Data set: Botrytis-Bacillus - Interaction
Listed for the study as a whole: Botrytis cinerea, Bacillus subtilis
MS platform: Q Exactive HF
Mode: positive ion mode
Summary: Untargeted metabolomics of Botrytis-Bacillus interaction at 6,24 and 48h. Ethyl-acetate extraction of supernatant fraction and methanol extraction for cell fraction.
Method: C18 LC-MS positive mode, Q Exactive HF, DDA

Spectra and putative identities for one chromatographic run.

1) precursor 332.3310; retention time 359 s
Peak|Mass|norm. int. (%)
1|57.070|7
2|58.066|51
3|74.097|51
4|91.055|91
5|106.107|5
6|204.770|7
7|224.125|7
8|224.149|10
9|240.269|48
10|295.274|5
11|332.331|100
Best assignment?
[M]+ of C23H42N: Benzyl-dimethyl-tetradecylammonium, CCCCCCCCCCCCCC[N+](C)(C)Cc1ccccc1, or an isomer much like it. Likely class: Benzene and substituted derivatives.
Possible structures for C23H42N [M]+ (probability): Benzyl-dimethyl-tetradecylammonium, CCCCCCCCCCCCCC[N+](C)(C)Cc1ccccc1, p=0.92 | something else, p=0.08
Annotated peaks: 332.331 = precursor | 240.269 = C16H34N+ loss of C7H8 | 91.055 = C7H7+ | 74.097 = C4H12N+ | 58.066 = C3H8N+ | 57.070 = C4H9+

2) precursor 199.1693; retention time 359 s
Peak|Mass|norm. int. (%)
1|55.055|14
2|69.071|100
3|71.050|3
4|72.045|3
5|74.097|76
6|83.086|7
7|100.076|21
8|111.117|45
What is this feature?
Ion C12H23O2+, likely [M+H]+ of C12H22O2; structure open.
Annotated peaks: 111.117 = C8H15+ loss of C4H8O2 | 83.086 = C6H11+ loss of C6H12O2 | 69.071 = C5H9+ loss of C7H14O2 | 55.055 = C4H7+ loss of C8H16O2

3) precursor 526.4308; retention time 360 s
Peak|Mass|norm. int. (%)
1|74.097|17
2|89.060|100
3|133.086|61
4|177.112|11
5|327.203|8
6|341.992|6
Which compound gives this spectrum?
Ion C27H60NO8+, likely [M+NH4]+ of C27H56O8; structure open. Likely class: Organooxygen compounds.
Possible structures for C27H56O8 [M+NH4]+ (probability): CCCCCCCCCCCCCOCCOCCOCCOCCOCCOCCOCCO, p=0.19 | CCCCCCCCCCCC(C)OCCOCCOCCOCCOCCOCCOCCO (in silico), p=0.10 | something else, p=0.71
Annotated peaks: 327.203 = C14H31O8+ loss of C13H29N

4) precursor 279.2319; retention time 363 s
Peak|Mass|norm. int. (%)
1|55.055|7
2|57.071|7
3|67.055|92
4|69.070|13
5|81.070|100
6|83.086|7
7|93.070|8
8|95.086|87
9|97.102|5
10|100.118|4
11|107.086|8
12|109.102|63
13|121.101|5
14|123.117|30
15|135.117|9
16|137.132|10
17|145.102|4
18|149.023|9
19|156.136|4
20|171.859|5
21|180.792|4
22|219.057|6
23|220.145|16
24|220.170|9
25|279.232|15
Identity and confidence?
Composition C18H31O2+; not identified further. Likely class: Fatty Acyls.
Annotated peaks: 279.232 = precursor | 137.132 = C10H17+ loss of C8H14O2 | 135.117 = C10H15+ loss of C8H16O2 | 123.117 = C9H15+ loss of C9H16O2 | 121.101 = C9H13+ loss of C9H18O2 | 109.102 = C8H13+ loss of C10H18O2 | 107.086 = C8H11+ loss of C10H20O2 | 97.102 = C7H13+ loss of C11H18O2 | 95.086 = C7H11+ loss of C11H20O2 | 93.070 = C7H9+ loss of C11H22O2 | 83.086 = C6H11+ loss of C12H20O2 | 81.070 = C6H9+ loss of C12H22O2 | 69.070 = C5H9+ | 67.055 = C5H7+ | 57.071 = C4H9+ | 55.055 = C4H7+

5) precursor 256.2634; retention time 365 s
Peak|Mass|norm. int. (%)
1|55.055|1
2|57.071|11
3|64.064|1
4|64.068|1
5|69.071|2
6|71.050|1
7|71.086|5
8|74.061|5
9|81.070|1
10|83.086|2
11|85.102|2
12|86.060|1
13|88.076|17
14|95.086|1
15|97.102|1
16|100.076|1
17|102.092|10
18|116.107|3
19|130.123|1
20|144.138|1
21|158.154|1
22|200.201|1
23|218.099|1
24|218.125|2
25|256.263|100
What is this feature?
Level 2: Palmitamide | C16H33NO | [M+H]+ | CCCCCCCCCCCCCCCC(N)=O Shorthand FA 16:0 amide. Branching and double-bond position are not determined by this spectrum. Compound class: Fatty Acyls.
Annotated peaks: 256.263 = precursor | 130.123 = C7H16NO+ loss of C9H18 | 116.107 = C6H14NO+ loss of C10H20 | 102.092 = C5H12NO+ loss of C11H22 | 100.076 = C5H10NO+ loss of C11H24 | 97.102 = C7H13+ loss of C9H21NO | 95.086 = C7H11+ loss of C9H23NO | 88.076 = C4H10NO+ loss of C12H24 | 86.060 = C4H8NO+ loss of C12H26 | 85.102 = C6H13+ loss of C10H21NO | 83.086 = C6H11+ loss of C10H23NO | 81.070 = C6H9+ loss of C10H25NO | 74.061 = C3H8NO+ loss of C13H26 | 71.086 = C5H11+ loss of C11H23NO | 71.050 = C4H7O+ loss of C12H27N | 69.071 = C5H9+ loss of C11H25NO | 57.071 = C4H9+ loss of C12H25NO | 55.055 = C4H7+

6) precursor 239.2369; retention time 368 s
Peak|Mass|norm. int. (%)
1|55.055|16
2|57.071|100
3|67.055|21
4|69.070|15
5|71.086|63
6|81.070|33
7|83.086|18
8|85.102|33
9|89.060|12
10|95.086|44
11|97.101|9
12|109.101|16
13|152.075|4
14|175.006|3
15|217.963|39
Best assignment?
Composition C16H31O+; not identified further. Likely class: Fatty Acyls.
Annotated peaks: 109.101 = C8H13+ loss of C8H18O | 97.101 = C7H13+ loss of C9H18O | 95.086 = C7H11+ loss of C9H20O | 85.102 = C6H13+ loss of C10H18O | 83.086 = C6H11+ loss of C10H20O | 81.070 = C6H9+ loss of C10H22O | 71.086 = C5H11+ loss of C11H20O | 69.070 = C5H9+ loss of C11H22O | 67.055 = C5H7+ loss of C11H24O | 57.071 = C4H9+ loss of C12H22O | 55.055 = C4H7+ loss of C12H24O

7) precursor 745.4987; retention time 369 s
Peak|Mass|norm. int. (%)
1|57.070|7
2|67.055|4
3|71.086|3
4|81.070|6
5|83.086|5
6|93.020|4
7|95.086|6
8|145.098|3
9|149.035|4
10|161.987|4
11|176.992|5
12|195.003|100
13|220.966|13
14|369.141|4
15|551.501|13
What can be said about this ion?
Ion C38H75NaO10P+, likely [M+Na]+ of C38H75O10P; structure open. Likely class: Glycerophospholipids.
Annotated peaks: 551.501 = C33H68NaO4+ loss of C5H7O6P | 195.003 = C3H9NaO6P+ | 176.992 = C3H7NaO5P+ | 95.086 = C7H11+ | 83.086 = C6H11+ | 81.070 = C6H9+ | 67.055 = C5H7+ | 57.070 = C4H9+

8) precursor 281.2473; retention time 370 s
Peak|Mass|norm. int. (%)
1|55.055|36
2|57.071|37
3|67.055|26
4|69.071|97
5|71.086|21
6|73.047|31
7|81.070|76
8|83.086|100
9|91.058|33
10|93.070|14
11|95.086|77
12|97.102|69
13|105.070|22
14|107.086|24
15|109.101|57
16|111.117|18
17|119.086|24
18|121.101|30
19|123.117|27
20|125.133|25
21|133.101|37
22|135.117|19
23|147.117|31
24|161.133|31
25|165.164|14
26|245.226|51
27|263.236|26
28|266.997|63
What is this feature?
Composition C18H33O2+; not identified further. Likely class: Fatty Acyls.
Annotated peaks: 165.164 = C12H21+ loss of C6H12O2 | 147.117 = C11H15+ loss of C7H18O2 | 135.117 = C10H15+ loss of C8H18O2 | 133.101 = C10H13+ loss of C8H20O2 | 125.133 = C9H17+ loss of C9H16O2 | 123.117 = C9H15+ loss of C9H18O2 | 121.101 = C9H13+ loss of C9H20O2 | 119.086 = C9H11+ loss of C9H22O2 | 111.117 = C8H15+ loss of C10H18O2 | 109.101 = C8H13+ loss of C10H20O2 | 107.086 = C8H11+ loss of C10H22O2 | 105.070 = C8H9+ loss of C10H24O2 | 97.102 = C7H13+ loss of C11H20O2 | 95.086 = C7H11+ loss of C11H22O2 | 93.070 = C7H9+ loss of C11H24O2 | 83.086 = C6H11+ loss of C12H22O2 | 81.070 = C6H9+ | 71.086 = C5H11+ | 69.071 = C5H9+ | 67.055 = C5H7+ | 57.071 = C4H9+ | 55.055 = C4H7+

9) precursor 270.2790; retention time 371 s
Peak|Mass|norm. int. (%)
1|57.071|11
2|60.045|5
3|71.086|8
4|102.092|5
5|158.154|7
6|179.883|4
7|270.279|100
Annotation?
Ion C17H36NO+, likely [M+H]+ of C17H35NO; structure open.
Annotated peaks: 270.279 = precursor | 158.154 = C9H20NO+ loss of C8H16 | 102.092 = C5H12NO+ loss of C12H24 | 71.086 = C5H11+ loss of C12H25NO | 60.045 = C2H6NO+ | 57.071 = C4H9+

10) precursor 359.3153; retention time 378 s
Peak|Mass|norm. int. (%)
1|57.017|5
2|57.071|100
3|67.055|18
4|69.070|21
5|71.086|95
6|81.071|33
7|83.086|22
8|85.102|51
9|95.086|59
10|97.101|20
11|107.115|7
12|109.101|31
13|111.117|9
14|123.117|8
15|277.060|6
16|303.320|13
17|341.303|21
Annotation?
MG 18:0, C21H42O4, [M+H]+ (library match). Compound class: monoacylglycerol.
Annotated peaks: 123.117 = C9H15+ | 111.117 = C8H15+ | 109.101 = C8H13+ | 97.101 = C7H13+ | 95.086 = C7H11+ | 85.102 = C6H13+ | 83.086 = C6H11+ | 81.071 = C6H9+ | 71.086 = C5H11+ | 69.070 = C5H9+ | 67.055 = C5H7+ | 57.071 = C4H9+

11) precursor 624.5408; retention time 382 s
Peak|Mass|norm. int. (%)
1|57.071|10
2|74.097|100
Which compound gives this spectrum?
Not annotated.

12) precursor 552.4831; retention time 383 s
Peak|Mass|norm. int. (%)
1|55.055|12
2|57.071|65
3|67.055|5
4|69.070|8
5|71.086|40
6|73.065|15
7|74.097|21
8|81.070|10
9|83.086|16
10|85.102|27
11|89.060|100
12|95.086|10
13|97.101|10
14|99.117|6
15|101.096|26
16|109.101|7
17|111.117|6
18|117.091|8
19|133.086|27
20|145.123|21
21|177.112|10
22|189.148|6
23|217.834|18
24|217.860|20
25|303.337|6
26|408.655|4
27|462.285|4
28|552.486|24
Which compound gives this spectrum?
Composition C30H66NO7+; not identified further. Likely class: Organooxygen compounds.
Annotated peaks: 552.486 = precursor | 145.123 = C8H17O2+ | 117.091 = C6H13O2+ | 111.117 = C8H15+ | 109.101 = C8H13+ | 101.096 = C6H13O+ | 99.117 = C7H15+ | 97.101 = C7H13+ | 95.086 = C7H11+ | 85.102 = C6H13+ | 83.086 = C6H11+ | 81.070 = C6H9+ | 73.065 = C4H9O+ | 71.086 = C5H11+ | 69.070 = C5H9+ | 67.055 = C5H7+ | 57.071 = C4H9+ | 55.055 = C4H7+

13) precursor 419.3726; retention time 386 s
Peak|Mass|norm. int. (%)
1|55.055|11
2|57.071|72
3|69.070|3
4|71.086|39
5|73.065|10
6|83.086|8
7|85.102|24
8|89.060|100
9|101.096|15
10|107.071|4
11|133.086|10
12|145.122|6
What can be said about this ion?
Ion C24H51O5+, likely [M+H]+ of C24H50O5; structure open. Likely class: Organooxygen compounds.
Possible structures for C24H50O5 [M+H]+ (probability): 2-[2-[2-(2-hexadecoxyethoxy)ethoxy]ethoxy]ethanol, CCCCCCCCCCCCCCCCOCCOCCOCCOCCO, p=0.49 | something else, p=0.51
Annotated peaks: 145.122 = C8H17O2+ | 107.071 = C4H11O3+ | 101.096 = C6H13O+ | 85.102 = C6H13+ | 83.086 = C6H11+ | 73.065 = C4H9O+ | 71.086 = C5H11+ | 57.071 = C4H9+ | 55.055 = C4H7+

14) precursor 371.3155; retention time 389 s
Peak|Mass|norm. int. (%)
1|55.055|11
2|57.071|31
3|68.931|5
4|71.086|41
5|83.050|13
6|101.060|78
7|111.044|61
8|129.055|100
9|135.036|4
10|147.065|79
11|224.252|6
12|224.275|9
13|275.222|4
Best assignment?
C22H42O4, seen as [M+H]+. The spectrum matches Di(2-ethylhexyl) adipate, CCCCC(CC)COC(=O)CCCCC(=O)OCC(CC)CCCC (MSI level 2). (Lipids and lipid-like molecules / Fatty Acyls).
Annotated peaks: 147.065 = C6H11O4+ | 129.055 = C6H9O3+ | 111.044 = C6H7O2+ | 101.060 = C5H9O2+ | 83.050 = C5H7O+ | 71.086 = C5H11+ | 57.071 = C4H9+ (*CCCC) | 55.055 = C4H7+

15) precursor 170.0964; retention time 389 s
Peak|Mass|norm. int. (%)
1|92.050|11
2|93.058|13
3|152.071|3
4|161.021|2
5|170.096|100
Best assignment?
Composition C12H12N+; not identified further. Likely class: Benzene and substituted derivatives.
Annotated peaks: 170.096 = precursor | 93.058 = C6H7N+• | 92.050 = C6H6N+ loss of C6H6

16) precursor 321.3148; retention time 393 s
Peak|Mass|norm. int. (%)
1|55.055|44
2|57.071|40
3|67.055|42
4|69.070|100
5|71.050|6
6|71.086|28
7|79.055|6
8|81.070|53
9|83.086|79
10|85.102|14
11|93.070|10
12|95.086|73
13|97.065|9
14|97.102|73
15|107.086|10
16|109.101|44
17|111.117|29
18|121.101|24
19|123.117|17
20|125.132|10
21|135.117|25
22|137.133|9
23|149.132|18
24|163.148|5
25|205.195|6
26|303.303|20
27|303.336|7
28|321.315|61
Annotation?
Composition C22H41O+; not identified further. Likely class: Fatty Acyls.
Annotated peaks: 321.315 = precursor | 163.148 = C12H19+ loss of C10H22O | 149.132 = C11H17+ loss of C11H24O | 137.133 = C10H17+ loss of C12H24O | 135.117 = C10H15+ loss of C12H26O | 125.132 = C9H17+ loss of C13H24O | 123.117 = C9H15+ loss of C13H26O | 121.101 = C9H13+ | 111.117 = C8H15+ | 109.101 = C8H13+ | 107.086 = C8H11+ | 97.102 = C7H13+ | 97.065 = C6H9O+ | 95.086 = C7H11+ | 93.070 = C7H9+ | 85.102 = C6H13+ | 83.086 = C6H11+ | 81.070 = C6H9+ | 79.055 = C6H7+ | 71.086 = C5H11+ | 71.050 = C4H7O+ | 69.070 = C5H9+ | 67.055 = C5H7+ | 57.071 = C4H9+ | 55.055 = C4H7+

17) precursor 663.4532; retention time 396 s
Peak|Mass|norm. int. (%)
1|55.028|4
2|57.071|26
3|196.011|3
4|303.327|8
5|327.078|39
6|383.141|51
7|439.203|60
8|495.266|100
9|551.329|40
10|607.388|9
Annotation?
No confident match or formula.

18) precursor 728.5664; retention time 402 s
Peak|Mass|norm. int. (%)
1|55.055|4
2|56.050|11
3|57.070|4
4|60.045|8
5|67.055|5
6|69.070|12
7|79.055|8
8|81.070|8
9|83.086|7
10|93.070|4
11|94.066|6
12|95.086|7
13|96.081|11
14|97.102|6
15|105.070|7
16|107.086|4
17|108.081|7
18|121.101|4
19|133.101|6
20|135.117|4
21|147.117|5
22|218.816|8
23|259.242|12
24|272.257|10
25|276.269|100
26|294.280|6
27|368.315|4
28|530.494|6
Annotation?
Lipid HexCer 35:2;O3 (C41H77NO9, [M+H]+); chains and positions are not fixed.
Annotated peaks: 530.494 = C35H64NO2+ loss of C6H14O7 | 294.280 = C19H36NO+ | 276.269 = C19H34N+ | 259.242 = C19H31+ | 147.117 = C11H15+ | 135.117 = C10H15+ | 133.101 = C10H13+ | 121.101 = C9H13+ | 108.081 = C7H10N+ | 107.086 = C8H11+ | 105.070 = C8H9+ | 97.102 = C7H13+ | 96.081 = C6H10N+ | 95.086 = C7H11+ | 94.066 = C6H8N+ | 93.070 = C7H9+ | 83.086 = C6H11+ | 81.070 = C6H9+ | 79.055 = C6H7+ | 69.070 = C5H9+ | 67.055 = C5H7+ | 60.045 = C2H6NO+ | 57.070 = C4H9+ | 56.050 = C3H6N+

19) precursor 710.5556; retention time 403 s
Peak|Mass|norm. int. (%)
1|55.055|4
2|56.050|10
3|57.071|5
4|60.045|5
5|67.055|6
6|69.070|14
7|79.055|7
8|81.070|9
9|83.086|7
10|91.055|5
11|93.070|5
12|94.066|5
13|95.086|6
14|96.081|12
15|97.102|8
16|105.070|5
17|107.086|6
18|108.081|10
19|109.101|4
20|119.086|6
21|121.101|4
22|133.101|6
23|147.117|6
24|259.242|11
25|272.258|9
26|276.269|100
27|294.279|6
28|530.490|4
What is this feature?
Composition C41H76NO8+; not identified further. Likely class: Sphingolipids.
Annotated peaks: 294.279 = C19H36NO+ | 276.269 = C19H34N+ | 147.117 = C11H15+ | 133.101 = C10H13+ | 121.101 = C9H13+ | 119.086 = C9H11+ | 108.081 = C7H10N+ | 107.086 = C8H11+ | 105.070 = C8H9+ | 97.102 = C7H13+ | 96.081 = C6H10N+ | 95.086 = C7H11+ | 94.066 = C6H8N+ | 93.070 = C7H9+ | 91.055 = C7H7+ | 83.086 = C6H11+ | 81.070 = C6H9+ | 79.055 = C6H7+ | 69.070 = C5H9+ | 67.055 = C5H7+ | 60.045 = C2H6NO+ | 57.071 = C4H9+ | 56.050 = C3H6N+ | 55.055 = C4H7+

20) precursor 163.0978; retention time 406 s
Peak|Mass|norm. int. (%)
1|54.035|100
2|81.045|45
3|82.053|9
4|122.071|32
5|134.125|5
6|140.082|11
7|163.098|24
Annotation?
Composition C8H11N4+; not identified further.
Annotated peaks: 163.098 = precursor | 122.071 = C6H8N3+ loss of C2H3N | 81.045 = C4H5N2+ loss of C4H6N2 | 54.035 = C3H4N+ loss of C5H7N3

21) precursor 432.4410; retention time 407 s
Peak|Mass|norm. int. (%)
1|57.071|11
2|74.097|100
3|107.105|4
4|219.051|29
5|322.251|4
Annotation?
Not annotated.

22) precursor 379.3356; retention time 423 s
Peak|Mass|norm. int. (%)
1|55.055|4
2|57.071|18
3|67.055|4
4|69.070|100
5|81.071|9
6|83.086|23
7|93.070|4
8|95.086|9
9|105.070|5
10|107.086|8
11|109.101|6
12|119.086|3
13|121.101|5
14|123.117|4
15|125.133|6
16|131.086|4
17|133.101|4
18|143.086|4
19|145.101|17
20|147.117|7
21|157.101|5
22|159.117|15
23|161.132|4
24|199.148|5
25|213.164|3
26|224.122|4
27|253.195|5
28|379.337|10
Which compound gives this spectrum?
Composition C28H43+; not identified further. Likely class: Steroids and steroid derivatives.
Possible structures (probability): Ergosterol, CC(C)C(C)C=CC(C)C1CCC2C3=CC=C4CC(O)CCC4(C)C3CCC21C as [M+H-H2O]+, p=0.26 | CC(C)C(C)C=CC(C)C1CCC2C3C(O)C=C4CC(O)CCC4(C)C3CCC12C as [M+H-2H2O]+, p=0.08 | CC1=C(C=CC2=CCCC3(C)C2CCC3C(C)C=CC(C)C(C)C)CC(O)CC1 as [M+H-H2O]+, p=0.04 | ergosta-7,22-diene-3beta,6beta-diol, CC(C)C(C)C=CC(C)C1CCC2C3=CC(O)C4CC(O)CCC4(C)C3CCC21C as [M+H-2H2O]+, p=0.03 | something else, p=0.59
Annotated peaks: 379.337 = precursor | 253.195 = C19H25+ loss of C9H18 | 161.132 = C12H17+ | 159.117 = C12H15+ | 157.101 = C12H13+ | 147.117 = C11H15+ | 145.101 = C11H13+ | 133.101 = C10H13+ | 131.086 = C10H11+ | 125.133 = C9H17+ | 121.101 = C9H13+ | 109.101 = C8H13+ | 107.086 = C8H11+ | 105.070 = C8H9+ | 95.086 = C7H11+ | 93.070 = C7H9+ | 83.086 = C6H11+ | 81.071 = C6H9+ | 69.070 = C5H9+ | 67.055 = C5H7+ | 57.071 = C4H9+ | 55.055 = C4H7+
